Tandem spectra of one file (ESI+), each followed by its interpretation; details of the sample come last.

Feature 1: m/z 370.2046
> 370.205 | 99 (C19H32NO4S+ precursor)
> 352.194 | 5 (C19H30NO3S+ (H2O lost))
> 325.202 | 5
> 324.199 | 64 (C18H30NO2S+ (CH2O2 lost))
> 311.186 | 5
> 310.183 | 86 (C17H28NO2S+ (C2H4O2 lost))
> 306.188 | 7 (C18H28NOS+ (CH2O2 + H2O lost))
> 264.178 | 21 (C16H26NS+ (C3H6O4 lost))
> 192.033 | 13 (C6H10NO4S+ (C13H22 lost))
> 189.164 | 19 (C14H21+ (C5H11NO4S lost))
> 163.148 | 5 (C12H19+)
> 161.133 | 5 (C12H17+)
> 147.117 | 5 (C11H15+)
> 146.027 | 11 (C5H8NO2S+)
> 135.117 | 5 (C10H15+)
> 133.101 | 9 (C10H13+)
> 132.011 | 100 (C4H6NO2S+)
> 131.016 | 6 (C5H7O2S+)
> 123.117 | 5 (C9H15+)
> 121.101 | 8
> 119.086 | 18 (C9H11+)
> 116.071 | 41 (C5H10NO2+)
> 114.055 | 5 (C5H8NO2+)
> 109.101 | 12 (C8H13+)
> 107.086 | 9 (C8H11+)
> 105.070 | 10 (C8H9+)
> 98.060 | 6 (C5H8NO+)
> 95.086 | 19 (C7H11+)
> 93.070 | 14 (C7H9+)
> 91.054 | 9 (C7H7+)
> 88.039 | 7 (C3H6NO2+)
> 86.006 | 14 (C3H4NS+)
> 81.070 | 23 (C6H9+)
> 79.054 | 10 (C6H7+)
> 69.070 | 14 (C5H9+)
> 67.055 | 16 (C5H7+)
Result: Ion C19H32NO4S+, likely [M+H]+ of C19H31NO4S; structure open. Likely class: Carboxylic acids and derivatives. Estimated probability 0.88. tR 4.3 min.

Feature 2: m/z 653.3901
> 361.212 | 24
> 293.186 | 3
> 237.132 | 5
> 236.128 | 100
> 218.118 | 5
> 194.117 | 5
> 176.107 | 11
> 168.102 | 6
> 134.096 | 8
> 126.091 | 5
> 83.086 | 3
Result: Not annotated. tR 4.3 min.

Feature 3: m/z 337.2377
> 337.236 | 100 (C20H33O4+ precursor)
> 319.227 | 32 (C20H31O3+ (H2O lost))
> 301.215 | 58 (C20H29O2+ (2 H2O lost))
> 301.178 | 14
> 283.205 | 24 (C20H27O+ (3 H2O lost))
> 273.185 | 14 (C18H25O2+ (C2H8O2 lost))
> 221.153 | 14 (C14H21O2+ (C6H12O2 lost))
> 189.127 | 17 (C13H17O+ (C7H16O3 lost))
> 185.132 | 19 (C14H17+ (C6H16O4 lost))
> 173.133 | 20 (C13H17+ (C7H16O4 lost))
> 171.117 | 18 (C13H15+ (C7H18O4 lost))
> 163.112 | 21 (C11H15O+ (C9H18O3 lost))
> 161.133 | 17 (C12H17+ (C8H16O4 lost))
> 161.096 | 22 (C11H13O+ (C9H20O3 lost))
> 159.117 | 21 (C12H15+ (C8H18O4 lost))
> 151.111 | 15 (C10H15O+ (C10H18O3 lost))
> 149.096 | 21 (C10H13O+ (C10H20O3 lost))
> 147.117 | 26 (C11H15+ (C9H18O4 lost))
> 145.101 | 22 (C11H13+ (C9H20O4 lost))
> 135.117 | 22 (C10H15+)
> 133.101 | 29 (C10H13+)
> 131.086 | 19 (C10H11+)
> 123.117 | 17 (C9H15+)
> 121.101 | 35
> 119.085 | 35 (C9H11+)
> 109.101 | 37 (C8H13+)
> 107.086 | 46 (C8H11+)
> 105.070 | 26 (C8H9+)
> 99.081 | 16 (C6H11O+)
> 95.086 | 45 (C7H11+)
> 93.070 | 40 (C7H9+)
> 91.054 | 18 (C7H7+)
> 85.065 | 30 (C5H9O+)
> 81.070 | 48 (C6H9+)
> 69.070 | 24 (C5H9+)
> 67.055 | 23 (C5H7+)
Result: Composition C20H33O4+; not identified further. Estimated probability 1.00. tR 4.3 min.

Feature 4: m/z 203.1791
> 203.180 | 91 (C15H23+ precursor)
> 185.133 | 3
> 179.083 | 10
> 175.149 | 7 (C13H19+ (C2H4 lost))
> 170.078 | 8
> 163.070 | 4
> 161.133 | 47 (C12H17+ (C3H6 lost))
> 159.117 | 3
> 157.101 | 3
> 148.120 | 3
> 147.117 | 100 (C11H15+ (C4H8 lost))
> 147.080 | 3
> 145.101 | 5 (C11H13+ (C4H10 lost))
> 133.101 | 40 (C10H13+ (C5H10 lost))
> 131.085 | 3
> 123.117 | 8 (C9H15+ (C6H8 lost))
> 121.101 | 19
> 119.086 | 37 (C9H11+ (C6H12 lost))
> 111.117 | 3
> 109.101 | 26 (C8H13+ (C7H10 lost))
> 107.086 | 15 (C8H11+ (C7H12 lost))
> 105.070 | 30 (C8H9+ (C7H14 lost))
> 95.086 | 32 (C7H11+ (C8H12 lost))
> 93.070 | 8 (C7H9+ (C8H14 lost))
> 91.054 | 4 (C7H7+ (C8H16 lost))
> 83.086 | 3
> 81.070 | 19 (C6H9+ (C9H14 lost))
> 69.070 | 15 (C5H9+ (C10H14 lost))
> 67.054 | 4
> 57.070 | 5 (C4H9+ (C11H14 lost))
> 56.965 | 4
> 55.055 | 3
> 55.018 | 3
Result: Composition C15H23+; not identified further. Estimated probability 1.00. tR 4.3 min.

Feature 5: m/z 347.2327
> 347.233 | 100 (C20H31N2O3+ precursor)
> 331.211 | 1
> 330.206 | 6 (C20H28NO3+ (NH3 lost))
> 329.222 | 2 (C20H29N2O2+ (H2O lost))
> 312.195 | 1 (C20H26NO2+ (H2O + NH3 lost))
> 304.226 | 2 (C19H30NO2+ (HNCO lost))
> 302.210 | 1
> 287.211 | 7 (C18H27N2O+ (C2H4O2 lost))
> 286.216 | 1 (C19H28NO+ (CH3NO2 lost))
> 284.199 | 1 (C19H26NO+ (CH5NO2 lost))
> 270.185 | 4 (C18H24NO+ (C2H7NO2 lost))
> 244.206 | 2 (C17H26N+ (C3H5NO3 lost))
> 230.190 | 1 (C16H24N+ (C4H7NO3 lost))
> 221.092 | 14 (C11H13N2O3+ (C9H18 lost))
> 219.086 | 1
> 218.081 | 15 (C12H12NO3+ (C8H19N lost))
> 209.092 | 2 (C10H13N2O3+ (C10H18 lost))
> 208.085 | 2 (C10H12N2O3+•)
> 207.077 | 1 (C10H11N2O3+ (C10H20 lost))
> 192.065 | 9 (C10H10NO3+ (C10H21N lost))
> 175.087 | 6 (C10H11N2O+ (C10H20O2 lost))
> 174.055 | 2 (C10H8NO2+ (C10H23NO lost))
> 172.076 | 1 (C11H10NO+ (C9H21NO2 lost))
> 161.071 | 2 (C9H9N2O+ (C11H22O2 lost))
> 159.068 | 2 (C10H9NO+•)
> 158.060 | 1 (C10H8NO+ (C10H23NO2 lost))
> 156.175 | 1 (C10H22N+ (C10H9NO3 lost))
> 150.055 | 1 (C8H8NO2+ (C12H23NO lost))
> 149.071 | 10 (C8H9N2O+ (C12H22O2 lost))
> 148.076 | 1 (C9H10NO+ (C11H21NO2 lost))
> 147.056 | 1 (C8H7N2O+)
> 146.060 | 2 (C9H8NO+)
> 145.052 | 1
> 136.063 | 3 (C7H8N2O+•)
> 130.065 | 4 (C9H8N+)
> 123.055 | 2 (C6H7N2O+)
Result: Ion C20H31N2O3+, likely [M+H]+ of C20H30N2O3; structure open. Estimated probability 0.90. tR 4.3 min.

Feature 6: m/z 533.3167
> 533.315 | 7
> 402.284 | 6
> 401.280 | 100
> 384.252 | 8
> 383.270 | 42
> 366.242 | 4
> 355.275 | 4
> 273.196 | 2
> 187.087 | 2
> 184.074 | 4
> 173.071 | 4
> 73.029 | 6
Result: Unknown. tR 4.3 min.

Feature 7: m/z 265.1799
> 265.179 | 11 (C16H25O3+ precursor)
> 247.170 | 24 (C16H23O2+ (H2O lost))
> 233.154 | 15 (C15H21O2+ (CH4O lost))
> 233.130 | 11
> 224.125 | 8
> 215.143 | 16 (C15H19O+ (CH6O2 lost))
> 205.159 | 47 (C14H21O+ (C2H4O2 lost))
> 191.107 | 49 (C12H15O2+ (C4H10O lost))
> 187.148 | 18 (C14H19+ (C2H6O3 lost))
> 177.091 | 9 (C11H13O2+ (C5H12O lost))
> 165.091 | 22 (C10H13O2+ (C6H12O lost))
> 163.076 | 13 (C10H11O2+ (C6H14O lost))
> 159.081 | 17
> 149.096 | 17 (C10H13O+ (C6H12O2 lost))
> 149.060 | 13 (C9H9O2+ (C7H16O lost))
> 145.101 | 11 (C11H13+ (C5H12O3 lost))
> 133.101 | 5 (C10H13+ (C6H12O3 lost))
> 133.065 | 7 (C9H9O+ (C7H16O2 lost))
> 131.086 | 38 (C10H11+ (C6H14O3 lost))
> 125.060 | 5 (C7H9O2+ (C9H16O lost))
> 121.101 | 10
> 119.086 | 9 (C9H11+ (C7H14O3 lost))
> 109.101 | 8 (C8H13+ (C8H12O3 lost))
> 107.086 | 59 (C8H11+ (C8H14O3 lost))
> 105.070 | 51 (C8H9+ (C8H16O3 lost))
> 95.086 | 12 (C7H11+ (C9H14O3 lost))
> 93.070 | 27 (C7H9+ (C9H16O3 lost))
> 91.055 | 6 (C7H7+ (C9H18O3 lost))
> 85.065 | 45 (C5H9O+ (C11H16O2 lost))
> 83.049 | 100 (C5H7O+ (C11H18O2 lost))
> 81.070 | 17 (C6H9+ (C10H16O3 lost))
> 79.055 | 7 (C6H7+ (C10H18O3 lost))
> 69.070 | 9 (C5H9+ (C11H16O3 lost))
> 67.055 | 6 (C5H7+ (C11H18O3 lost))
> 57.070 | 47 (C4H9+)
> 55.055 | 5 (C4H7+)
Result: Composition C16H25O3+; not identified further. Likely class: Prenol lipids. Estimated probability 1.00. tR 4.3 min.

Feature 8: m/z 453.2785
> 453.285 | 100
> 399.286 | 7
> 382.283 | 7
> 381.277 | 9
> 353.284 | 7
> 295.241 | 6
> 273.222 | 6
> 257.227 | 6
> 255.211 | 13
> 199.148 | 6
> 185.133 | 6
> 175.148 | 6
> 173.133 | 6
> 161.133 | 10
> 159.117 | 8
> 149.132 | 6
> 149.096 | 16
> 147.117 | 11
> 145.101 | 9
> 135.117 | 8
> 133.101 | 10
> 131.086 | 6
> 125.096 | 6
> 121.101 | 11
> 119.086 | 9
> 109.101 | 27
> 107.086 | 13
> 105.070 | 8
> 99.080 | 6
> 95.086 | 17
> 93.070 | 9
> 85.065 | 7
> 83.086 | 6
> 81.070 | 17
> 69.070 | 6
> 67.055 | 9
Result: No annotation. tR 4.3 min.

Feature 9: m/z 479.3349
> 447.348 | 23
> 221.154 | 21 (C14H21O2+)
> 203.143 | 31 (C14H19O+)
> 193.123 | 23 (C12H17O2+)
> 185.133 | 31 (C14H17+)
> 175.112 | 41 (C12H15O+)
> 161.133 | 34 (C12H17+)
> 159.117 | 37 (C12H15+)
> 157.102 | 29 (C12H13+)
> 150.100 | 35
> 149.133 | 24 (C11H17+)
> 149.096 | 100 (C10H13O+)
> 147.117 | 33 (C11H15+)
> 145.101 | 36 (C11H13+)
> 139.112 | 33 (C9H15O+)
> 135.117 | 29 (C10H15+)
> 133.101 | 82 (C10H13+)
> 133.065 | 24 (C9H9O+)
> 131.085 | 32 (C10H11+)
> 121.101 | 38
> 119.086 | 47 (C9H11+)
> 109.101 | 52 (C8H13+)
> 107.085 | 46 (C8H11+)
> 105.070 | 45 (C8H9+)
> 99.081 | 56 (C6H11O+)
> 97.065 | 22 (C6H9O+)
> 95.086 | 72 (C7H11+)
> 93.070 | 60 (C7H9+)
> 91.054 | 23 (C7H7+)
> 85.065 | 36 (C5H9O+)
> 83.086 | 24 (C6H11+)
> 81.070 | 93 (C6H9+)
> 79.055 | 33 (C6H7+)
> 69.070 | 74 (C5H9+)
> 67.055 | 36 (C5H7+)
> 55.055 | 22 (C4H7+)
Result: Composition C28H47O6+; not identified further. Estimated probability 0.99. tR 4.3 min.

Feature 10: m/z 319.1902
> 319.190 | 22 (C19H27O4+ precursor)
> 301.216 | 40
> 301.180 | 10 (C19H25O3+ (H2O lost))
> 283.205 | 9
> 194.118 | 11
> 189.127 | 70 (C13H17O+ (C6H10O3 lost))
> 173.133 | 7 (C13H17+ (C6H10O4 lost))
> 171.117 | 15 (C13H15+ (C6H12O4 lost))
> 161.133 | 21 (C12H17+ (C7H10O4 lost))
> 161.096 | 8 (C11H13O+ (C8H14O3 lost))
> 159.117 | 10 (C12H15+ (C7H12O4 lost))
> 157.049 | 16 (C7H9O4+ (C12H18 lost))
> 149.096 | 7 (C10H13O+ (C9H14O3 lost))
> 147.117 | 9 (C11H15+ (C8H12O4 lost))
> 147.080 | 8 (C10H11O+ (C9H16O3 lost))
> 145.101 | 14 (C11H13+ (C8H14O4 lost))
> 135.117 | 8 (C10H15+ (C9H12O4 lost))
> 133.101 | 15 (C10H13+ (C9H14O4 lost))
> 131.086 | 8 (C10H11+ (C9H16O4 lost))
> 123.117 | 22 (C9H15+ (C10H12O4 lost))
> 121.101 | 13
> 121.065 | 28 (C8H9O+ (C11H18O3 lost))
> 119.086 | 20 (C9H11+)
> 113.060 | 78 (C6H9O2+)
> 109.101 | 13 (C8H13+)
> 107.086 | 14 (C8H11+)
> 105.070 | 19 (C8H9+)
> 99.044 | 9 (C5H7O2+)
> 95.086 | 22 (C7H11+)
> 93.070 | 16 (C7H9+)
> 91.054 | 7 (C7H7+)
> 85.065 | 100 (C5H9O+)
> 83.049 | 8 (C5H7O+)
> 81.070 | 25 (C6H9+)
> 69.070 | 11 (C5H9+)
> 67.055 | 8 (C5H7+)
Result: Composition C19H27O4+; not identified further. Estimated probability 0.99. tR 4.4 min.

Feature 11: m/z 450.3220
> 432.312 | 6 (C26H42NO4+ (H2O lost))
> 415.305 | 9
> 414.301 | 100 (C26H40NO3+ (2 H2O lost))
> 339.268 | 32 (C24H35O+ (C2H9NO4 lost))
> 321.258 | 20 (C24H33+ (C2H11NO5 lost))
> 238.144 | 5 (C13H20NO3+)
> 229.159 | 4 (C16H21O+)
> 215.180 | 14 (C16H23+)
> 213.164 | 6 (C16H21+)
> 211.148 | 6 (C16H19+)
> 201.164 | 20 (C15H21+)
> 189.164 | 9 (C14H21+)
> 187.148 | 5 (C14H19+)
> 185.133 | 5 (C14H17+)
> 177.128 | 7 (C12H17O+)
> 175.148 | 15 (C13H19+)
> 163.148 | 5 (C12H19+)
> 163.112 | 7 (C11H15O+)
> 161.133 | 13 (C12H17+)
> 159.117 | 9 (C12H15+)
> 158.081 | 20 (C7H12NO3+)
> 149.133 | 9 (C11H17+)
> 147.117 | 10 (C11H15+)
> 145.101 | 6 (C11H13+)
> 135.117 | 9 (C10H15+)
> 133.101 | 9 (C10H13+)
> 121.101 | 9
> 119.086 | 7 (C9H11+)
> 109.101 | 7 (C8H13+)
> 107.086 | 10 (C8H11+)
> 105.070 | 5 (C8H9+)
> 95.086 | 10 (C7H11+)
> 93.070 | 6 (C7H9+)
> 85.065 | 8 (C5H9O+)
> 81.070 | 11 (C6H9+)
> 76.040 | 35 (C2H6NO2+)
Result: [M+H]+ of Glycoursodeoxycholic acid (C26H43NO5); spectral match. CC(CCC(=O)NCC(=O)O)C1CCC2C3C(O)CC4CC(O)CCC4(C)C3CCC12C The spectrum does not separate it from glycodeoxycholic acid (CC(CCC(=O)NCC(=O)O)C1CCC2C3CCC4CC(O)CCC4(C)C3CC(O)C12C). (Lipids and lipid-like molecules > Steroids and steroid derivatives). tR 4.4 min.

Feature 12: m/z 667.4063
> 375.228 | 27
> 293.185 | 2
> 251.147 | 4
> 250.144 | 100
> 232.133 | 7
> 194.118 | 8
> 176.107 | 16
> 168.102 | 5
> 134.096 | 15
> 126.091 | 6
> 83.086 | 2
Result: No annotation. tR 4.4 min.

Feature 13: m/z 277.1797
> 277.180 | 8 (C17H25O3+ precursor)
> 259.206 | 3
> 249.185 | 3
> 231.174 | 7 (C16H23O+ (CH2O2 lost))
> 213.164 | 3
> 203.179 | 5 (C15H23+ (C2H2O3 lost))
> 175.112 | 5 (C12H15O+ (C5H10O2 lost))
> 163.112 | 3
> 161.133 | 4
> 161.096 | 6 (C11H13O+ (C6H12O2 lost))
> 151.076 | 3
> 149.133 | 5 (C11H17+ (C6H8O3 lost))
> 149.096 | 4 (C10H13O+ (C7H12O2 lost))
> 147.117 | 6 (C11H15+ (C6H10O3 lost))
> 145.101 | 3
> 137.060 | 100 (C8H9O2+ (C9H16O lost))
> 135.117 | 10 (C10H15+ (C7H10O3 lost))
> 135.080 | 3
> 133.101 | 6 (C10H13+ (C7H12O3 lost))
> 125.060 | 3
> 123.117 | 3
> 121.101 | 9
> 119.086 | 4 (C9H11+ (C8H14O3 lost))
> 111.044 | 12 (C6H7O2+ (C11H18O lost))
> 109.101 | 4 (C8H13+ (C9H12O3 lost))
> 109.065 | 7 (C7H9O+ (C10H16O2 lost))
> 107.086 | 8 (C8H11+ (C9H14O3 lost))
> 105.070 | 3
> 95.086 | 8 (C7H11+ (C10H14O3 lost))
> 93.070 | 9 (C7H9+ (C10H16O3 lost))
> 83.086 | 4
> 81.070 | 15 (C6H9+ (C11H16O3 lost))
> 79.054 | 4 (C6H7+ (C11H18O3 lost))
> 69.070 | 5 (C5H9+)
> 67.055 | 5 (C5H7+)
> 55.055 | 3
Result: Composition C17H25O3+; not identified further. Estimated probability 1.00. tR 4.4 min.

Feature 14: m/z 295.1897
> 295.190 | 10 (C17H27O4+ precursor)
> 278.121 | 20
> 277.216 | 10
> 277.180 | 25 (C17H25O3+ (H2O lost))
> 250.126 | 3
> 249.185 | 8 (C16H25O2+ (CH2O2 lost))
> 231.174 | 8 (C16H23O+ (CH2O2 + H2O lost))
> 203.180 | 5 (C15H23+ (C2H4O4 lost))
> 175.112 | 4
> 163.112 | 4
> 161.132 | 3
> 161.096 | 4 (C11H13O+ (C6H14O3 lost))
> 161.060 | 4 (C10H9O2+ (C7H18O2 lost))
> 151.112 | 4
> 149.133 | 4
> 149.096 | 3
> 147.117 | 6 (C11H15+ (C6H12O4 lost))
> 138.063 | 4
> 137.060 | 100 (C8H9O2+ (C9H18O2 lost))
> 135.117 | 7 (C10H15+ (C7H12O4 lost))
> 133.101 | 5 (C10H13+ (C7H14O4 lost))
> 121.101 | 7
> 119.086 | 3
> 111.080 | 3
> 111.044 | 9 (C6H7O2+ (C11H20O2 lost))
> 109.101 | 5 (C8H13+ (C9H14O4 lost))
> 109.065 | 3
> 107.086 | 6 (C8H11+ (C9H16O4 lost))
> 95.086 | 8 (C7H11+)
> 93.070 | 6 (C7H9+)
> 83.086 | 6 (C6H11+)
> 81.070 | 11 (C6H9+)
> 79.054 | 3
> 69.070 | 6 (C5H9+)
> 67.055 | 6 (C5H7+)
> 55.055 | 3
Result: Ion C17H27O4+, likely [M+H]+ of C17H26O4; structure open. Estimated probability 0.81. tR 4.4 min.

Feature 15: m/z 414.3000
> 414.302 | 100 (C26H40NO3+ precursor)
> 339.269 | 49 (C24H35O+ (C2H5NO2 lost))
> 321.258 | 41 (C24H33+ (C2H7NO3 lost))
> 215.180 | 49 (C16H23+ (C10H17NO3 lost))
> 201.164 | 61 (C15H21+)
> 199.148 | 20 (C15H19+)
> 189.164 | 25 (C14H21+)
> 187.148 | 19 (C14H19+)
> 185.133 | 19 (C14H17+)
> 177.127 | 20 (C12H17O+)
> 175.148 | 41 (C13H19+)
> 173.133 | 23 (C13H17+)
> 163.112 | 19 (C11H15O+)
> 161.133 | 42 (C12H17+)
> 159.117 | 39 (C12H15+)
> 158.081 | 35 (C7H12NO3+)
> 149.133 | 35 (C11H17+)
> 149.096 | 58 (C10H13O+)
> 147.117 | 39 (C11H15+)
> 145.101 | 30 (C11H13+)
> 135.117 | 35 (C10H15+)
> 133.101 | 46 (C10H13+)
> 131.086 | 19 (C10H11+)
> 123.117 | 22 (C9H15+)
> 121.101 | 45
> 119.086 | 35 (C9H11+)
> 109.101 | 49 (C8H13+)
> 107.086 | 50 (C8H11+)
> 105.070 | 25 (C8H9+)
> 95.086 | 53 (C7H11+)
> 93.070 | 42 (C7H9+)
> 83.086 | 18 (C6H11+)
> 81.070 | 54 (C6H9+)
> 76.040 | 74 (C2H6NO2+)
> 69.070 | 24 (C5H9+)
> 67.055 | 21 (C5H7+)
Result: Composition C26H40NO3+; not identified further. Likely class: Steroids and steroid derivatives. May be an in-source fragment. Estimated probability 1.00. tR 4.4 min.

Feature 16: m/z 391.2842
> 373.274 | 42 (C24H37O3+ (H2O lost))
> 355.263 | 50 (C24H35O2+ (2 H2O lost))
> 337.252 | 19 (C24H33O+ (3 H2O lost))
> 328.271 | 8
> 327.268 | 100 (C23H35O+ (CH2O2 + H2O lost))
> 319.242 | 11 (C24H31+ (H8O4 lost))
> 309.257 | 33 (C23H33+ (CH6O4 lost))
> 261.184 | 10 (C17H25O2+ (C7H14O2 lost))
> 247.169 | 6 (C16H23O2+ (C8H16O2 lost))
> 233.190 | 9
> 225.164 | 7
> 215.180 | 77 (C16H23+ (C8H16O4 lost))
> 213.164 | 13 (C16H21+ (C8H18O4 lost))
> 201.164 | 18 (C15H21+ (C9H18O4 lost))
> 199.148 | 11 (C15H19+ (C9H20O4 lost))
> 187.148 | 7 (C14H19+)
> 175.148 | 6 (C13H19+)
> 173.132 | 6 (C13H17+)
> 163.148 | 6 (C12H19+)
> 161.132 | 17 (C12H17+)
> 159.117 | 13 (C12H15+)
> 149.132 | 11 (C11H17+)
> 149.023 | 8
> 147.117 | 23 (C11H15+)
> 145.101 | 13 (C11H13+)
> 135.117 | 10 (C10H15+)
> 133.101 | 12 (C10H13+)
> 131.085 | 6 (C10H11+)
> 121.101 | 23
> 119.085 | 13 (C9H11+)
> 109.101 | 10 (C8H13+)
> 107.085 | 24 (C8H11+)
> 105.070 | 8 (C8H9+)
> 95.086 | 17 (C7H11+)
> 93.070 | 8
> 81.070 | 10
Result: [M+H]+ of 12-Ketolithocholic acid (C24H38O4); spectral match. CC(CCC(=O)O)C1CCC2C3CCC4CC(O)CCC4(C)C3CC(=O)C12C No standard was run, so an isomer is possible. Class: Lipids and lipid-like molecules / Steroids and steroid derivatives. tR 4.4 min.

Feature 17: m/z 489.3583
> 453.337 | 19 (C30H45O3+ (2 H2O lost))
> 425.342 | 23 (C29H45O2+ (CH2O2 + H2O lost))
> 407.331 | 45 (C29H43O+ (CH6O4 lost))
> 223.169 | 7
> 219.174 | 33 (C15H23O+)
> 215.180 | 7
> 207.174 | 18 (C14H23O+)
> 205.159 | 100 (C14H21O+)
> 203.179 | 18
> 201.164 | 69 (C15H21+)
> 199.148 | 8 (C15H19+)
> 191.179 | 13 (C14H23+)
> 189.164 | 62 (C14H21+)
> 187.148 | 37 (C14H19+)
> 185.133 | 9
> 177.164 | 27 (C13H21+)
> 175.148 | 20 (C13H19+)
> 173.133 | 15 (C13H17+)
> 163.148 | 16
> 163.112 | 14 (C11H15O+)
> 161.133 | 18 (C12H17+)
> 159.117 | 22 (C12H15+)
> 149.133 | 9 (C11H17+)
> 149.096 | 7
> 147.117 | 16 (C11H15+)
> 145.101 | 20 (C11H13+)
> 135.117 | 14 (C10H15+)
> 133.101 | 16 (C10H13+)
> 121.101 | 18
> 119.086 | 18 (C9H11+)
> 109.101 | 18 (C8H13+)
> 107.086 | 21 (C8H11+)
> 105.070 | 12 (C8H9+)
> 95.086 | 23
> 93.070 | 7
> 81.070 | 15
Result: C30H48O5, [M+H]+: euscaphic acid or an isomer (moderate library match). OC1C(O)CC2(C)C(CCC3(C)C2CC=C2C4C(C(=O)O)(CCC(C)C4(C)O)CCC23C)C1(C)C The isomer arjunic acid (CC1(C)CCC2(C(=O)O)CCC3(C)C(=CCC4C5(C)CC(O)C(O)C(C)(C)C5CCC43C)C2C1O) fits about as well. Compound class: Prenol lipids. tR 4.5 min.

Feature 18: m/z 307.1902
> 307.188 | 9 (C18H27O4+ precursor)
> 290.182 | 3
> 289.180 | 43 (C18H25O3+ (H2O lost))
> 271.169 | 5 (C18H23O2+ (2 H2O lost))
> 261.185 | 16 (C17H25O2+ (CH2O2 lost))
> 243.174 | 8 (C17H23O+ (CH2O2 + H2O lost))
> 207.102 | 19 (C12H15O3+ (C6H12O lost))
> 205.123 | 9 (C13H17O2+ (C5H10O2 lost))
> 192.110 | 6
> 191.107 | 100 (C12H15O2+ (C6H12O2 lost))
> 179.107 | 5 (C11H15O2+ (C7H12O2 lost))
> 177.091 | 8 (C11H13O2+ (C7H14O2 lost))
> 163.112 | 3
> 157.086 | 8 (C8H13O3+ (C10H14O lost))
> 151.112 | 3
> 139.075 | 4
> 135.044 | 4
> 133.101 | 3
> 123.044 | 4 (C7H7O2+ (C11H20O2 lost))
> 121.065 | 5 (C8H9O+ (C10H18O3 lost))
> 119.086 | 3
> 111.080 | 9 (C7H11O+ (C11H16O3 lost))
> 107.086 | 4 (C8H11+)
> 105.070 | 3
> 99.080 | 12 (C6H11O+)
> 95.086 | 8 (C7H11+)
> 93.070 | 12 (C7H9+)
> 83.086 | 5 (C6H11+)
> 81.070 | 7 (C6H9+)
> 79.054 | 4 (C6H7+)
> 71.086 | 14 (C5H11+)
> 67.055 | 4 (C5H7+)
> 59.050 | 9 (C3H7O+)
> 57.070 | 3
> 55.055 | 3
> 55.018 | 3
Result: Composition C18H27O4+; not identified further. Estimated probability 0.99. tR 4.5 min.

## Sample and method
Species: Homo sapiens
Acquired on: Q Exactive
Study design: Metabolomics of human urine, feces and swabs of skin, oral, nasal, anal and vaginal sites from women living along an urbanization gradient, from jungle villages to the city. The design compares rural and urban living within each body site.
Method: C18 positive ESI, Q Exactive
Clinical group: healthy
Extract: ethanol-water (9:1)
Material: feces
Project: Amerindians UrbanizationGradient
Accession: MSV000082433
